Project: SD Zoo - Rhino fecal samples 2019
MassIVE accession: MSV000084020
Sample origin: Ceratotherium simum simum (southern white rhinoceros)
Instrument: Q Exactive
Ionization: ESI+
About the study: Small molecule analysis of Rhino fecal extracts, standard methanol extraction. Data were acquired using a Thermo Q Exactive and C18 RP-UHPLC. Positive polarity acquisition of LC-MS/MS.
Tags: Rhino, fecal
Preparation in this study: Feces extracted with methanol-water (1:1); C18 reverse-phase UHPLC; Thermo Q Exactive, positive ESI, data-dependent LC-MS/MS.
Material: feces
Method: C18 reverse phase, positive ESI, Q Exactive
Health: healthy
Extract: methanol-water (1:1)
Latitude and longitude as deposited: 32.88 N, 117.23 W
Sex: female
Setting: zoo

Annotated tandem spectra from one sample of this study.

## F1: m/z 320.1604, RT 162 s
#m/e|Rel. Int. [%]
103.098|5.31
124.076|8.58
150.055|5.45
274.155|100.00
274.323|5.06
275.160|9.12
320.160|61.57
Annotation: C16H22N3O4+; most likely C16H21N3O4 as [M+H]+. No structure assigned. (p = 0.86).
Fragment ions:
m/z 124.076 C7H10NO+ loss of C9H12N2O3
m/z 150.055 C8H8NO2+ loss of C8H14N2O2
m/z 274.155 C15H20N3O2+ loss of CH2O2
m/z 320.160 C16H22N3O4+ (precursor)

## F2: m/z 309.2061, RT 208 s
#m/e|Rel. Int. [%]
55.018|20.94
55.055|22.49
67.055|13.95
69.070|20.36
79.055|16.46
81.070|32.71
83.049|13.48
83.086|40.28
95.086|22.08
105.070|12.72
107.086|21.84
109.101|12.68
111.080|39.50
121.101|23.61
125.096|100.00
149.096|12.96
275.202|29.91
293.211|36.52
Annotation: Ion formula C18H29O4+; adduct and structure open. (p = 0.98).
Fragment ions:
m/z 55.018 C3H3O+
m/z 55.055 C4H7+
m/z 67.055 C5H7+
m/z 69.070 C5H9+
m/z 79.055 C6H7+
m/z 81.070 C6H9+
m/z 83.049 C5H7O+
m/z 83.086 C6H11+
m/z 95.086 C7H11+
m/z 105.070 C8H9+
m/z 107.086 C8H11+
m/z 109.101 C8H13+
m/z 111.080 C7H11O+ loss of C11H18O3
m/z 121.101 C9H13+ loss of C9H16O4
m/z 125.096 C8H13O+ loss of C10H16O3
m/z 149.096 C10H13O+ loss of C8H16O3

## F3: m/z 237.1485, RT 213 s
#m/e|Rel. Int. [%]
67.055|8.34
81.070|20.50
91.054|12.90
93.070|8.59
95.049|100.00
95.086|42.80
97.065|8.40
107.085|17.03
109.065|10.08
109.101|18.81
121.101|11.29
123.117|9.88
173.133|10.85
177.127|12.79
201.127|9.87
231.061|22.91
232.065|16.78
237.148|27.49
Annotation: Ion formula C14H21O3+; adduct and structure open. (p = 1.00).
Fragment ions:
m/z 67.055 C5H7+ loss of C9H14O3
m/z 81.070 C6H9+ loss of C8H12O3
m/z 91.054 C7H7+ loss of C7H14O3
m/z 93.070 C7H9+ loss of C7H12O3
m/z 95.049 C6H7O+ loss of C8H14O2
m/z 95.086 C7H11+ loss of C7H10O3
m/z 97.065 C6H9O+ loss of C8H12O2
m/z 107.085 C8H11+ loss of C6H10O3
m/z 109.065 C7H9O+ loss of C7H12O2
m/z 109.101 C8H13+ loss of C6H8O3
m/z 121.101 C9H13+ loss of C5H8O3
m/z 123.117 C9H15+ loss of C5H6O3
m/z 173.133 C13H17+ loss of CH2O2 + H2O
m/z 177.127 C12H17O+ loss of C2H4O2
m/z 201.127 C14H17O+ loss of 2 H2O
m/z 237.148 C14H21O3+ (precursor)
